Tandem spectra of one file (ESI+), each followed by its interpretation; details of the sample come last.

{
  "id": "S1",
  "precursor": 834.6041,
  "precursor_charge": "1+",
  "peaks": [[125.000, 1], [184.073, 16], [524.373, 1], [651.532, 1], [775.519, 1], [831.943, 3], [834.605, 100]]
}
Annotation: [M+H]+ of PC 40:6, C48H84NO8P. Observed at 6.8 min.
Peaks:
- 125.000 = C2H6O4P+
- 184.073 = C5H15NO4P+
- 834.605 = precursor

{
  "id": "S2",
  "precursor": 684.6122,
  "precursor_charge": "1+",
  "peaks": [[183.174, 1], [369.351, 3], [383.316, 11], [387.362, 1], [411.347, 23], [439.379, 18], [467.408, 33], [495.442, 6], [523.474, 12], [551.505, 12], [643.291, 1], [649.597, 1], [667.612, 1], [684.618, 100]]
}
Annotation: Tentative: TG 38:0 (C41H78O6, [M+NH4]+). Observed at 9.2 min.
Peaks:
- 183.174 = C12H23O+
- 383.316 = C23H43O4+
- 411.347 = C25H47O4+
- 439.379 = C27H51O4+
- 467.408 = C29H55O4+
- 495.442 = C31H59O4+ loss of C10H23NO2
- 523.474 = C33H63O4+ loss of C8H19NO2
- 551.505 = C35H67O4+ loss of C6H15NO2
- 684.618 = precursor

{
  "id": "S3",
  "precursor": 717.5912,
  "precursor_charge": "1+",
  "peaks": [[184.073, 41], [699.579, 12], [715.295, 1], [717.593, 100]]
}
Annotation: [M+H]+ of SM 35:1;O2, C40H81N2O6P. Observed at 5.7 min.
Peaks:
- 184.073 = C5H15NO4P+
- 699.579 = C40H80N2O5P+ loss of H2O
- 717.593 = precursor

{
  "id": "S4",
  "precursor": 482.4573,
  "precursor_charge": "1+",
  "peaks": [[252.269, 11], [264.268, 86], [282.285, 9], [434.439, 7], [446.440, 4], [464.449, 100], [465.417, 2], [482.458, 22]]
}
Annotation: C30H59NO3, [M+H]+: Cer 18:1;O2/12:0 or an isomer (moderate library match). Observed at 5.6 min.
Peaks:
- 252.269 = C17H34N+
- 264.268 = C18H34N+
- 464.449 = C30H58NO2+ loss of H2O
- 482.458 = precursor

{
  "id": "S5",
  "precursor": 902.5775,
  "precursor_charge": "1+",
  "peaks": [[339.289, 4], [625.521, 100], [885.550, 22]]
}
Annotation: Ion formula C47H85NO13P+; adduct and structure open. Observed at 5.6 min.
Peaks:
- 339.289 = C21H39O3+
- 885.550 = C47H82O13P+ loss of NH3

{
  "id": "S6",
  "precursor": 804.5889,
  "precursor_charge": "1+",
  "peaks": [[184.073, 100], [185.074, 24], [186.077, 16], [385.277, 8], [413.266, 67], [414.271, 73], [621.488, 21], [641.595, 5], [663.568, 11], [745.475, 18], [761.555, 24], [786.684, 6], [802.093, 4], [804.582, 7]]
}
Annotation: Ion formula C45H84NNaO7P+; adduct and structure open. Likely class: Glycerophospholipids. This ion alone may not settle the call. Observed at 8.0 min.
Peaks:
- 414.271 = C20H42NNaO4P+
- 804.582 = precursor

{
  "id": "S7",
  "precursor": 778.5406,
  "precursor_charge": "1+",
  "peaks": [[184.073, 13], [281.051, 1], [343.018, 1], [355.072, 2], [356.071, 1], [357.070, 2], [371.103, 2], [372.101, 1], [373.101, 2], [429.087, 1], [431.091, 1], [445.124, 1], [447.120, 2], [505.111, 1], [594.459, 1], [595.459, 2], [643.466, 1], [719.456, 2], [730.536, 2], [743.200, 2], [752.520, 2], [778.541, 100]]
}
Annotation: Likely formula C44H76NO8P ([M+H]+, ion C44H77NO8P+). Likely class: Glycerophospholipids. Observed at 5.5 min.
Peaks:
- 184.073 = C5H15NO4P+
- 355.072 = C19H16O5P+
- 371.103 = C20H20O5P+
- 752.520 = C42H75NO8P+ loss of C2H2
- 778.541 = precursor

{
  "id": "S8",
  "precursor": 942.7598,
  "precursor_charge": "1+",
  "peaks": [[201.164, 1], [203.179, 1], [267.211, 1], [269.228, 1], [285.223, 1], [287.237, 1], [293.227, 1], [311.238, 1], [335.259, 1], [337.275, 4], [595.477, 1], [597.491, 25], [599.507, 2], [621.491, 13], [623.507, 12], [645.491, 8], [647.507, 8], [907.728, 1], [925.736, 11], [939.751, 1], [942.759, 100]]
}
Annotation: Ion formula C61H100NO6+; adduct and structure open. Observed at 9.8 min.
Peaks:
- 311.238 = C22H31O+
- 337.275 = C21H37O3+
- 645.491 = C43H65O4+
- 647.507 = C43H67O4+
- 942.759 = precursor

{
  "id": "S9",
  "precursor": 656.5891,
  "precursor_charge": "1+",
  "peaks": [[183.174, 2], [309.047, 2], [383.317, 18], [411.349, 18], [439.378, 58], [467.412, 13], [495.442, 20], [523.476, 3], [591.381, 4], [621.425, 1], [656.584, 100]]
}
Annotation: Ion formula probably C39H78NO6+. Observed at 8.8 min.
Peaks:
- 383.317 = C23H43O4+
- 411.349 = C25H47O4+
- 439.378 = C27H51O4+
- 467.412 = C29H55O4+ loss of C10H23NO2
- 495.442 = C31H59O4+ loss of C8H19NO2
- 656.584 = precursor

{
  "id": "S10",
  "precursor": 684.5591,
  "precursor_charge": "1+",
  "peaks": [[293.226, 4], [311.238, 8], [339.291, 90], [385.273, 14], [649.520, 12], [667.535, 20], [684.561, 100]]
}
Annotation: Ion formula C43H74NO5+; adduct and structure open. Observed at 7.6 min.
Peaks:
- 293.226 = C22H29+
- 311.238 = C22H31O+
- 339.291 = C24H37N+•
- 385.273 = C25H37O3+
- 649.520 = C43H69O4+ loss of H2O + NH3
- 684.561 = precursor

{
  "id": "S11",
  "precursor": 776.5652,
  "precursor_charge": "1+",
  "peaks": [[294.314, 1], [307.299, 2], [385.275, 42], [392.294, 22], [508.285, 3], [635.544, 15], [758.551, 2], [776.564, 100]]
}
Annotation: [M+H]+ of PE O-40:7, C45H78NO7P; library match, given at the level the spectrum supports. Sum composition; the individual chains are not resolved. Observed at 7.1 min.
Peaks:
- 294.314 = C20H40N+
- 307.299 = C21H39O+
- 776.564 = precursor

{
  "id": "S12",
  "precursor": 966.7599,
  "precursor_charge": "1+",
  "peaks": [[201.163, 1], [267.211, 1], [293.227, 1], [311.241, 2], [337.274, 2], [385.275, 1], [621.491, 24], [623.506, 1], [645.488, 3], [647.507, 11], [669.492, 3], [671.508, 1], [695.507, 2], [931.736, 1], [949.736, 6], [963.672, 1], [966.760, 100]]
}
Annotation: Ion formula C63H100NO6+; adduct and structure open. Observed at 9.7 min.
Peaks:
- 337.274 = C21H37O3+
- 645.488 = C43H65O4+
- 669.492 = C41H67NO6+•
- 695.507 = C47H67O4+
- 966.760 = precursor

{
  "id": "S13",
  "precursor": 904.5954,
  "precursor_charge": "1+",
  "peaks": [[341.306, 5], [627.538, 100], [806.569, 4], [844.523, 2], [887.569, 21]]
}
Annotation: Ion formula C47H87NO13P+; adduct and structure open. Likely class: Glycerophospholipids. Observed at 6.1 min.
Peaks:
- 341.306 = C21H41O3+
- 887.569 = C47H84O13P+ loss of NH3

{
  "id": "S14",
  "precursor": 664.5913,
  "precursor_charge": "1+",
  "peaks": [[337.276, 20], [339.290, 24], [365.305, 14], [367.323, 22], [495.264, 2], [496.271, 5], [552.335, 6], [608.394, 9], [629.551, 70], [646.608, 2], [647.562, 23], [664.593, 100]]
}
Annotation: Precursor ion composition C41H78NO5+; no structure assigned. Observed at 8.2 min.
Peaks:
- 339.290 = C21H39O3+
- 365.305 = C23H41O3+
- 367.323 = C23H43O3+
- 629.551 = C41H73O4+ loss of H2O + NH3
- 647.562 = C41H75O5+ loss of NH3
- 664.593 = precursor

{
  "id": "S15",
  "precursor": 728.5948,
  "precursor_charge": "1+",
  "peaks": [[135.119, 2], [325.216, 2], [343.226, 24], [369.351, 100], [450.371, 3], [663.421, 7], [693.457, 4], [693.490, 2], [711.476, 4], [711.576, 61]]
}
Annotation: Ion formula C47H79NNaO3+; adduct and structure open. This ion alone may not settle the call. Observed at 9.3 min.
Peaks:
- 369.351 = C27H45+

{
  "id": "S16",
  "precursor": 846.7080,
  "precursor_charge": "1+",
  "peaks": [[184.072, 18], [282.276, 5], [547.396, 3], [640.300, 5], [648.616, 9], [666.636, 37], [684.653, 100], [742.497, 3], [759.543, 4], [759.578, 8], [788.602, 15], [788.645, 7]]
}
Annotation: Likely formula C48H95NO10 ([M+H]+, ion C48H96NO10+). Observed at 8.1 min.
Peaks:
- 184.072 = C9H12O4+•
- 666.636 = C42H84NO4+ loss of C6H12O6
- 684.653 = C42H86NO5+ loss of C6H10O5

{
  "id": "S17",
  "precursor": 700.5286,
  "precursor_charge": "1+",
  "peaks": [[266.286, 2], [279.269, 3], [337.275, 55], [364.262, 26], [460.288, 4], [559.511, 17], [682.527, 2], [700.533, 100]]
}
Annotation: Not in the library, but it fragments like PE O-34:4 offset by +2.0157 = +H2. 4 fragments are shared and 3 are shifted. Ion C39H75NO7P+, neutral C39H74NO7P. Most simply two more hydrogens (a reduced form), position undetermined. Treat the relationship as a lead only. Observed at 6.8 min.
Peaks:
- 266.286 = C18H36N+
- 279.269 = C19H35O+
- 337.275 = C21H37O3+
- 559.511 = C37H67O3+ loss of C2H8NO4P
- 700.533 = precursor

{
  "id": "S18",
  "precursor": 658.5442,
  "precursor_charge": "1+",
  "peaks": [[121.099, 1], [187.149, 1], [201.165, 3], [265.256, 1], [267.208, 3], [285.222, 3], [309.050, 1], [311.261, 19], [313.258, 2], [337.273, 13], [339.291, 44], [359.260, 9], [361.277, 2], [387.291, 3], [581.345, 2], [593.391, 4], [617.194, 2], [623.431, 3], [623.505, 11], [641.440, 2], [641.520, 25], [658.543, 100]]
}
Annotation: Ion formula C41H72NO5+; adduct and structure open. Observed at 7.4 min.
Peaks:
- 201.165 = C15H21+
- 285.222 = C20H29O+
- 311.261 = C22H33N+•
- 337.273 = C21H37O3+
- 359.260 = C26H33N+•
- 387.291 = C25H39O3+
- 623.505 = C41H67O4+ loss of H2O + NH3
- 658.543 = precursor

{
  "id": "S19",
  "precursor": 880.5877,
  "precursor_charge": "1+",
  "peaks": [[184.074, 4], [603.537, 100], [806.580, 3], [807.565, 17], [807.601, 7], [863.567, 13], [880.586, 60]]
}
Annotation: Ion formula C45H87NO13P+; adduct and structure open. Observed at 6.1 min.
Peaks:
- 863.567 = C45H84O13P+ loss of NH3
- 880.586 = precursor

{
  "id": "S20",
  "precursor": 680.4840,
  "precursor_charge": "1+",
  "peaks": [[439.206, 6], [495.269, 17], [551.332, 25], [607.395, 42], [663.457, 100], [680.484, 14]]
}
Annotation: Ion formula C42H67NO4P+; adduct and structure open. This ion alone may not settle the call. Observed at 7.6 min.
Peaks:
- 495.269 = C30H40O4P+ loss of C12H27N
- 663.457 = C42H64O4P+ loss of NH3
- 680.484 = precursor

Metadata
Source: Mus musculus
Study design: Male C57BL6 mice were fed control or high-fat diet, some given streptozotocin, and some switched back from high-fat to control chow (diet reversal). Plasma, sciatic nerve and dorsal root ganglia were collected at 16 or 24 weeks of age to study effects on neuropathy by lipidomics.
Sample metadata: time: 24 weeks of age; treatment: high-fat diet, diet reversed to control; strain: C57BL/6; material: plasma
Title: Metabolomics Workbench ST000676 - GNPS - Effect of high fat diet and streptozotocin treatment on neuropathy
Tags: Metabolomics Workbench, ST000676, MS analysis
